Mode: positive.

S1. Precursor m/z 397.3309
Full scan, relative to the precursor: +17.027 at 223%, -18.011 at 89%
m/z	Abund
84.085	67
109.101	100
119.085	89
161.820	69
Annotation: Ion formula C24H45O4+; adduct and structure open. Confidence 0.90. RT = 201 s Collision energy 30.
Fragment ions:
  109.101 C8H13+
  119.085 C9H11+
Candidates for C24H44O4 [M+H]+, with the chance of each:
  18% CCCCC(CC)C(=O)OCC1CCC(COC(=O)C(CC)CCCC)CC1
  82% not listed

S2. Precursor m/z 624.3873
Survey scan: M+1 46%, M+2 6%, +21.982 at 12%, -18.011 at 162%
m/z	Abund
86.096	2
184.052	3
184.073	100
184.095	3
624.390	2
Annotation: Ion formula C30H59NO10P+; adduct and structure open. Confidence 0.99. RT = 203 s Collision energy 30.
Fragment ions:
  184.073 C5H15NO4P+
  624.390 C30H59NO10P+ precursor

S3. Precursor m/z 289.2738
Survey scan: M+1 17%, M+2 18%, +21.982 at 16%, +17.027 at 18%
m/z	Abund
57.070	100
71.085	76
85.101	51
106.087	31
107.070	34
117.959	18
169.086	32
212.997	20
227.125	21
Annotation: C17H37O3+; most likely C17H36O3 as [M+H]+. No structure assigned. Confidence 0.94. RT = 207 s Collision energy 30.
Fragment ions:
  57.070 C4H9+
  71.085 C5H11+
  85.101 C6H13+
  107.070 C4H11O3+ (C13H26 lost)
Candidates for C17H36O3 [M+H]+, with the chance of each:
  28% 2-(2-tridecoxyethoxy)ethanol, CCCCCCCCCCCCCOCCOCCO
  6% 2-[2-(11-methyldodecoxy)ethoxy]ethanol, CC(C)CCCCCCCCCCOCCOCCO
  3% CCC(C)CCCCCCCCCOCCOCCO (in silico)
  63% not listed

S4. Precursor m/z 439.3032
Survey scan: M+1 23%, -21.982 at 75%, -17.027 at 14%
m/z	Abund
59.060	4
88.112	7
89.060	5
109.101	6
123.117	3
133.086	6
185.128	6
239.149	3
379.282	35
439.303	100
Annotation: C23H44NaO6+; most likely C23H44O6 as [M+Na]+. No structure assigned. Confidence 0.99. RT = 211 s Collision energy 30.
Fragment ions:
  109.101 C8H13+
  123.117 C9H15+
  239.149 C10H23O6+
  379.282 C21H40NaO4+ (C2H4O2 lost)
  439.303 C23H44NaO6+ precursor

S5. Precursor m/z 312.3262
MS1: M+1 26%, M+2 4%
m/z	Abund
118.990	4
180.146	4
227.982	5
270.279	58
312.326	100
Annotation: Ion formula C20H42NO+; adduct and structure open. Confidence 0.97. RT = 216 s Collision energy 30.
Fragment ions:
  270.279 C17H36NO+ (C3H6 lost)
  312.326 C20H42NO+ precursor

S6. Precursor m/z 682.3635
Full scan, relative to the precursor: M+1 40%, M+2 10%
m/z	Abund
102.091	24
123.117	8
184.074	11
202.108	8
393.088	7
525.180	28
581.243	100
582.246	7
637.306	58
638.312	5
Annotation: Ion C34H46F2N9O4+; neutral C34H45F2N9O4, RDBE 16; structure open. RT = 226 s Collision energy 30.
Fragment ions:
  102.091 C5H12NO+
  123.117 C9H15+
  525.180 C24H23F2N8O4+ (C10H23N lost)
  581.243 C28H31F2N8O4+ (C6H15N lost)
  637.306 C32H39F2N8O4+ (C2H7N lost)

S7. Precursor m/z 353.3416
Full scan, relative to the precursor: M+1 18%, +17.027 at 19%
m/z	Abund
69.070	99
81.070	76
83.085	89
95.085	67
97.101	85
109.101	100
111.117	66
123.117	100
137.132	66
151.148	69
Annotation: C23H45O2+; most likely C23H44O2 as [M+H]+. No structure assigned. Confidence 0.86. RT = 227 s Collision energy 30.
Fragment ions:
  69.070 C5H9+
  81.070 C6H9+
  83.085 C6H11+
  95.085 C7H11+
  97.101 C7H13+
  109.101 C8H13+
  111.117 C8H15+
  123.117 C9H15+
  137.132 C10H17+
  151.148 C11H19+

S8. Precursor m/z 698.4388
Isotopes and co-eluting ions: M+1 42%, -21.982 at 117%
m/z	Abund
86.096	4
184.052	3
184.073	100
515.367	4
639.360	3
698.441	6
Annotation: Ion formula C35H66NNaO9P+; adduct and structure open. This ion alone may not settle the call. Confidence 0.93. RT = 230 s Collision energy 30.

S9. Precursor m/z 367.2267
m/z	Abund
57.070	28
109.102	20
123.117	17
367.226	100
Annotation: Ion formula C24H31O3+; adduct and structure open. Confidence 0.90. RT = 250 s Collision energy 30.
Fragment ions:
  57.070 C4H9+
  109.102 C8H13+
  123.117 C9H15+
  367.226 C24H31O3+ precursor

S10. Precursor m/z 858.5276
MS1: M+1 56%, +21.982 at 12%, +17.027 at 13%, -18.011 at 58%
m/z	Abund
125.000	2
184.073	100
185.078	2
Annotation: Unknown. RT = 256 s Collision energy 30.

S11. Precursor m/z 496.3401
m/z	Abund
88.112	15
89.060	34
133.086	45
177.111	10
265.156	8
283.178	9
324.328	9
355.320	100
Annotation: Ion formula C24H51NO7P+; adduct and structure open. Confidence 1.00. RT = 266 s Collision energy 30.
Fragment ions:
  88.112 C5H14N+
  265.156 C12H26O4P+
  355.320 C22H43O3+ (C2H8NO4P lost)

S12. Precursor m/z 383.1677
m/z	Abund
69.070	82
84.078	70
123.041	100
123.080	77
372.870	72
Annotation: Ion formula C17H28NaO8+; adduct and structure open. This ion alone may not settle the call. Confidence 0.93. RT = 270 s Collision energy 30.
Fragment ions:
  69.070 C5H9+
  123.041 C5H8NaO2+
  123.080 C8H11O+

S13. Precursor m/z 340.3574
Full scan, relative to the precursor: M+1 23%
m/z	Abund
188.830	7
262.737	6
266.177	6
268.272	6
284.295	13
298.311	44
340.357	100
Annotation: Ion formula C22H46NO+; adduct and structure open. Confidence 0.93. RT = 275 s Collision energy 30.
Fragment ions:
  284.295 C18H38NO+ (C4H8 lost)
  298.311 C19H40NO+ (C3H6 lost)
  340.357 C22H46NO+ precursor

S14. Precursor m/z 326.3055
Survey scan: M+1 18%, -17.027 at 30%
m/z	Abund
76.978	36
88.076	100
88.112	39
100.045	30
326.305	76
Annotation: Ion formula C20H40NO2+; adduct and structure open. Confidence 0.99. RT = 276 s Collision energy 30.
Fragment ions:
  88.076 C4H10NO+
  88.112 C5H14N+
  326.305 C20H40NO2+ precursor

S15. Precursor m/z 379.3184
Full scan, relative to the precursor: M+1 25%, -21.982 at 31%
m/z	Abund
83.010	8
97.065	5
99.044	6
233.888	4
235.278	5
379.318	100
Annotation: C22H44NaO3+; most likely C22H44O3 as [M+Na]+. No structure assigned. This ion alone may not settle the call. Confidence 0.91. RT = 293 s Collision energy 30.
Fragment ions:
  83.010 C2H4NaO2+
  97.065 C6H9O+
  99.044 C5H7O2+
  379.318 C22H44NaO3+ precursor

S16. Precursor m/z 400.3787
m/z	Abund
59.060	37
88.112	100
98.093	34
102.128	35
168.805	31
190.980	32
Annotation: Ion formula C24H50NO3+; adduct and structure open. Confidence 0.97. RT = 298 s Collision energy 30.
Fragment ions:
  88.112 C5H14N+
  102.128 C6H16N+

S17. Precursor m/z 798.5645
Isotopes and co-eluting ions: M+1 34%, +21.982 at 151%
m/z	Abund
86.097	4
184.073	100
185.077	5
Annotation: [M+H]+ of PC 36:4;O, C44H80NO9P. Confidence 0.94. RT = 311 s Collision energy 30.
Fragment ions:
  184.073 C5H15NO4P+

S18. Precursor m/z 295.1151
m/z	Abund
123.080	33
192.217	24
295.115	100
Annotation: Ion formula C13H20NaO6+; adduct and structure open. This ion alone may not settle the call. Confidence 0.93. RT = 322 s Collision energy 30.
Fragment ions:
  123.080 C8H11O+ (C5H9NaO5 lost)
  295.115 C13H20NaO6+ precursor

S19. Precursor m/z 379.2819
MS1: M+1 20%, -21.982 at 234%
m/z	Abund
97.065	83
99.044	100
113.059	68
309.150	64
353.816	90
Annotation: C21H40NaO4+; most likely C21H40O4 as [M+Na]+. No structure assigned. This ion alone may not settle the call. Confidence 0.92. RT = 330 s Collision energy 30.
Fragment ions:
  97.065 C6H9O+
  99.044 C5H7O2+
  113.059 C6H9O2+

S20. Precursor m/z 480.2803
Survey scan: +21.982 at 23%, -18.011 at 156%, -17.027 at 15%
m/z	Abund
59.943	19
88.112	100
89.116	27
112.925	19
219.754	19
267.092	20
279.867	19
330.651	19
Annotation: No annotation. RT = 337 s Collision energy 30.

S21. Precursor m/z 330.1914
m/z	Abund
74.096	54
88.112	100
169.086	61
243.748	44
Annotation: Ion formula C16H28NO6+; adduct and structure open. Confidence 0.93. RT = 346 s Collision energy 30.
Fragment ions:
  169.086 C9H13O3+ (C7H15NO3 lost)

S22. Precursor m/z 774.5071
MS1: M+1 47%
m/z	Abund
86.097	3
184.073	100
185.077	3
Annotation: Lipid: PC 36:8 (C44H72NO8P, [M+H]+). RT = 347 s Collision energy 30.
Fragment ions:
  184.073 C5H15NO4P+

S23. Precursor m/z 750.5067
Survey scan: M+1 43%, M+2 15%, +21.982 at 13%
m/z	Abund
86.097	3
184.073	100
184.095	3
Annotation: Lipid: PC 34:6 (C42H72NO8P, [M+H]+). RT = 374 s Collision energy 30.
Fragment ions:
  184.073 C5H15NO4P+

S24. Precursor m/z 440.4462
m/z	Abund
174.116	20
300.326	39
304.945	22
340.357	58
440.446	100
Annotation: Ion formula C28H58NO2+; adduct and structure open. Confidence 0.92. RT = 412 s Collision energy 30.
Fragment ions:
  300.326 C19H42NO+ (C9H16O lost)
  340.357 C22H46NO+ (C6H12O lost)
  440.446 C28H58NO2+ precursor

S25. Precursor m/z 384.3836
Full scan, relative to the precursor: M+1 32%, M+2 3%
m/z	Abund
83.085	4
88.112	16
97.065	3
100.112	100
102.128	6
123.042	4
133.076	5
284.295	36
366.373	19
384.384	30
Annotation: C24H50NO2+; most likely C24H49NO2 as [M+H]+. No structure assigned. Confidence 0.85. RT = 416 s Collision energy 30.
Fragment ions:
  88.112 C5H14N+
  100.112 C6H14N+
  102.128 C6H16N+
  284.295 C18H38NO+ (C6H12O lost)
  366.373 C24H48NO+ (H2O lost)
  384.384 C24H50NO2+ precursor

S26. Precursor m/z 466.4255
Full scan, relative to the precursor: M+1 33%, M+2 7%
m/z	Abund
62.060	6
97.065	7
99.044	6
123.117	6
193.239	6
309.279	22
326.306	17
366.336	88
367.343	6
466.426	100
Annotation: Ion formula probably C29H56NO3+. Confidence 0.85. RT = 430 s Collision energy 30.
Fragment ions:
  62.060 C2H8NO+
  97.065 C6H9O+
  99.044 C5H7O2+
  123.117 C9H15+
  309.279 C20H37O2+ (C9H19NO lost)
  326.306 C20H40NO2+ (C9H16O lost)
  366.336 C23H44NO2+ (C6H12O lost)
  466.426 C29H56NO3+ precursor

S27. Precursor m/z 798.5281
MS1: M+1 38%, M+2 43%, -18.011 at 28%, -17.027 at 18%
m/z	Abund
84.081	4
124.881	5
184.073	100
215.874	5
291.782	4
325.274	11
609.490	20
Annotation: Ion formula C43H77NO10P+; adduct and structure open. Confidence 0.91. RT = 436 s Collision energy 30.
Fragment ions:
  184.073 C5H15NO4P+

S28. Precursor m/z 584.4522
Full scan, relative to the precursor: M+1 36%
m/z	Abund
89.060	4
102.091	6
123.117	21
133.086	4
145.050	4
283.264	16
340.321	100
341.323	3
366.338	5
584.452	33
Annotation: Ion formula C33H62NO7+; adduct and structure open. Confidence 0.99. RT = 438 s Collision energy 30.
Fragment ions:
  102.091 C5H12NO+
  123.117 C9H15+
  145.050 C6H9O4+
  340.321 C21H42NO2+
  584.452 C33H62NO7+ precursor

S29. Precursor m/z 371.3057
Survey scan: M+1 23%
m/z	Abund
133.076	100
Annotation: C24H39N2O+; most likely C24H38N2O as [M+H]+. No structure assigned. Confidence 0.91. RT = 450 s Collision energy 30.
Fragment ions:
  133.076 C8H9N2+

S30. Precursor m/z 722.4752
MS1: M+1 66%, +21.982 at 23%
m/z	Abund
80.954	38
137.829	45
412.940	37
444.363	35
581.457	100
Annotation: Level 3: PE 35:6 | C40H68NO8P | [M+H]+. RT = 455 s Collision energy 30.
Fragment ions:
  581.457 C34H64NO4P+•

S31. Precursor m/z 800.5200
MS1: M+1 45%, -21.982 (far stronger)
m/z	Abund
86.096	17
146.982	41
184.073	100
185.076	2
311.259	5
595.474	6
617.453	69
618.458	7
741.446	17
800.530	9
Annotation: Ion formula C44H76NNaO8P+; adduct and structure open. Confidence 0.98. RT = 458 s Collision energy 30.
Fragment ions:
  86.096 C5H12N+
  146.982 C2H5NaO4P+
  741.446 C41H67NaO8P+ (C3H9N lost)

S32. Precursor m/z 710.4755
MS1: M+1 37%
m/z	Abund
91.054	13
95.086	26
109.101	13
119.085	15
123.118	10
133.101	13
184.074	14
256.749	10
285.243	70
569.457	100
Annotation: Ion formula C39H69NO8P+; adduct and structure open. Confidence 1.00. RT = 476 s Collision energy 30.
Fragment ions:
  91.054 C7H7+
  95.086 C7H11+
  109.101 C8H13+
  119.085 C9H11+
  133.101 C10H13+
  569.457 C37H61O4+ (C2H8NO4P lost)

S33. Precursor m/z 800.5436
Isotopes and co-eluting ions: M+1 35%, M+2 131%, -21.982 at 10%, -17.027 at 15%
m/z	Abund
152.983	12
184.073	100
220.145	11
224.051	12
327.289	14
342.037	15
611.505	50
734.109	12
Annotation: Ion formula probably C43H79NO10P+. Confidence 0.82. RT = 504 s Collision energy 30.
Fragment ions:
  184.073 C5H15NO4P+
  220.145 C14H20O2+•
  327.289 C20H39O3+
  342.037 C13H13NO8P+

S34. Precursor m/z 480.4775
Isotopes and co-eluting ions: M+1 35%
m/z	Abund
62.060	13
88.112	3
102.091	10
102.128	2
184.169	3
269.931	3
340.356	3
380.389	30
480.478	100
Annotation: Ion formula probably C31H62NO2+. Confidence 0.75. RT = 504 s Collision energy 30.
Fragment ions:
  62.060 C2H8NO+
  88.112 C5H14N+
  102.091 C5H12NO+
  102.128 C6H16N+
  184.169 C11H22NO+
  340.356 C22H46NO+ (C9H16O lost)
  380.389 C25H50NO+ (C6H12O lost)
  480.478 C31H62NO2+ precursor

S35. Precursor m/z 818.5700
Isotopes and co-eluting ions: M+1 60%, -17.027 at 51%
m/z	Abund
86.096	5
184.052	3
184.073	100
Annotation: Ion formula C47H81NO8P+; adduct and structure open. Class: Glycerophospholipids. Confidence 0.94. RT = 505 s Collision energy 30.
Fragment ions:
  86.096 C5H12N+
  184.073 C5H15NO4P+

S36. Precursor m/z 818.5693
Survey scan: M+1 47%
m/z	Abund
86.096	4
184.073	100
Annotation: Ion formula C47H81NO8P+; adduct and structure open. Confidence 0.94. RT = 541 s Collision energy 30.
Fragment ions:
  86.096 C5H12N+
  184.073 C5H15NO4P+

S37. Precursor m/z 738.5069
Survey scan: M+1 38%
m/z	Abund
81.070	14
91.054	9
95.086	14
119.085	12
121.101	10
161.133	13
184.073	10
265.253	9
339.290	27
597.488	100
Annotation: Ion formula C41H73NO8P+; adduct and structure open. Confidence 1.00. RT = 558 s Collision energy 30.
Fragment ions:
  81.070 C6H9+
  91.054 C7H7+
  95.086 C7H11+
  119.085 C9H11+
  121.101 C9H13+
  161.133 C12H17+
  184.073 C5H15NO4P+
  265.253 C18H33O+
  597.488 C39H65O4+ (C2H8NO4P lost)

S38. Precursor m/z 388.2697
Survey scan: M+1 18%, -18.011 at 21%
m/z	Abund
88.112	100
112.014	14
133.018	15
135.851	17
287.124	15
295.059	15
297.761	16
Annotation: Ion formula C20H38NO6+; adduct and structure open. This ion alone may not settle the call. Confidence 0.90. RT = 563 s Collision energy 30.
Fragment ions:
  88.112 C5H14N+

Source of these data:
Sample origin: Caenorhabditis elegans
MS platform: Thermo Orbitrap ID-X Tribrid
Run details: method: positive mode lipidomics, C18; material: whole worms (day 1 adults); genotype: osm-8(dr170) mutant; time: day 1 adult; medium: NGM plates with OP50, 51 mM NaCl; sample source: C.Elegans tissue
Data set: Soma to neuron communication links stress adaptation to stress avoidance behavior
